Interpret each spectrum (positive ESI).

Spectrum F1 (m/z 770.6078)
over 50%: m/z 184.0735 [C5H15NO4P+], 341.3051 [C21H41O3+], 629.5511 [C41H73O4+ (C3H12NO3P lost)]
5 to 20%: m/z 71.0857 [C5H11+], 81.0700 [C6H9+], 93.0700 [C7H9+], 95.0856 [C7H11+], 205.1953 [C15H25+], 271.2428 [C20H31+], 630.5558
up to 5%: m/z 57.0703 [C4H9+], 109.1015 [C8H13+], 121.1012 [C9H13+], 332.2944
Annotation?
Lipid: PC O-36:3 (C44H84NO7P, [M+H]+).

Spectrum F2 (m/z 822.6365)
over 50%: m/z 184.0735 [C5H15NO4P+]
5 to 20%: m/z 681.5781 [C38H82O7P+ (C10H7N lost)]
up to 5%: m/z 86.0966, 822.6458 [C48H89NO7P+ (precursor)]
Identity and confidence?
Level 3: PC O-40:5 | C48H88NO7P | [M+H]+.

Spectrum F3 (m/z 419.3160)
over 50%: m/z 71.0858 [C5H11+], 85.1013 [C6H13+], 149.0235 [C8H5O3+]
20 to 50%: m/z 57.0704 [C4H9+]
5 to 20%: m/z 127.1480 [C9H19+], 207.0988
up to 5%: m/z 110.8588, 167.0338 [C8H7O4+], 242.7710
What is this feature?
The ion is best explained as C26H43O4+.

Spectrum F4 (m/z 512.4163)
over 50%: m/z 89.0598 [C4H9O2+], 133.0861 [C6H13O3+], 327.2016 [C14H31O8+ (C12H27N lost)]
5 to 20%: m/z 59.0608, 71.0859 [C5H11+], 129.0546 [C6H9O3+], 177.1125 [C8H17O4+], 256.2635 [C16H34NO+], 261.2833, 283.2637
What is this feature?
C26H58NO8+; most likely C26H54O8 as [M+NH4]+. No structure assigned.
Possible structures for C26H54O8 [M+NH4]+ (probability): 0.30 Dodecylheptaglycol, CCCCCCCCCCCCOCCOCCOCCOCCOCCOCCOCCO; 0.05 CCCCCCCCCCC(C)OCCOCCOCCOCCOCCOCCOCCO (in silico); 0.65 none of these

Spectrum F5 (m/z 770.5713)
over 50%: m/z 184.0736 [C5H15NO4P+], 341.3053 [C21H41O3+], 629.5513 [C41H73O4+ (C2H8NO4P lost)]
5 to 20%: m/z 81.0702 [C6H9+], 95.0858 [C7H11+], 205.1951 [C15H25+]
up to 5%: m/z 57.0703, 85.1013, 93.0700 [C7H9+], 97.1012 [C7H13+], 109.1015 [C8H13+], 121.1016 [C9H13+], 271.2418 [C20H31+], 332.2959
Which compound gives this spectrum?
Ion formula C43H81NO8P+; adduct and structure open.

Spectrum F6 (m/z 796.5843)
over 50%: m/z 184.0735 [C5H15NO4P+], 655.5667 [C43H75O4+ (C2H8NO4P lost)]
20 to 50%: m/z 367.3208 [C23H43O3+]
5 to 20%: m/z 95.0856 [C7H11+]
up to 5%: m/z 67.0544, 81.0699 [C6H9+], 93.0700, 97.1013, 109.1012, 121.1012, 123.1168, 205.1946, 271.2418, 656.5701
What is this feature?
Ion formula C45H83NO8P+; adduct and structure open. Class: Glycerophospholipids.

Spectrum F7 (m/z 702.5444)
over 50%: m/z 311.2581 [C19H35O3+]
20 to 50%: m/z 339.2894 [C21H39O3+], 392.2922 [C20H43NO4P+]
5 to 20%: m/z 121.1012 [C9H13+], 135.1166 [C10H15+], 219.2110 [C16H27+], 237.2222 [C16H29O+], 294.3157 [C20H40N+], 364.2599 [C18H39NO4P+]
up to 5%: m/z 81.0700 [C6H9+], 83.0856 [C6H11+], 97.1010 [C7H13+], 111.0805 [C7H11O+], 313.2735 [C19H37O3+]
Best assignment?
Ion formula C39H77NO7P+; adduct and structure open.

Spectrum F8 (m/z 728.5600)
over 50%: m/z 337.2737 [C21H37O3+], 365.3051 [C23H41O3+]
20 to 50%: m/z 339.2894 [C21H39O3+], 364.2609 [C18H39NO4P+], 392.2924 [C20H43NO4P+]
5 to 20%: m/z 67.0544 [C5H7+], 69.0701 [C5H9+], 81.0700 [C6H9+], 83.0856 [C6H11+], 95.0855 [C7H11+], 109.1013 [C8H13+], 135.1167 [C10H15+], 279.2685 [C19H35O+], 390.2762 [C20H41NO4P+]
What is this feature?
C41H79NO7P+; most likely C41H78NO7P as [M+H]+. No structure assigned.

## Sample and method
Organism or sample type: Homo sapiens
MS platform: Thermo Q Exactive Orbitrap
Sample metadata: extract: butanol-methanol (1:1); material: LNCaP AI cells; method: positive polarity, reversed-phase C18; strain: LNCaP AI; chromatography: Reversed phase; Acquity CSH C18 (100 x 2.1mm, 1.7um)
Data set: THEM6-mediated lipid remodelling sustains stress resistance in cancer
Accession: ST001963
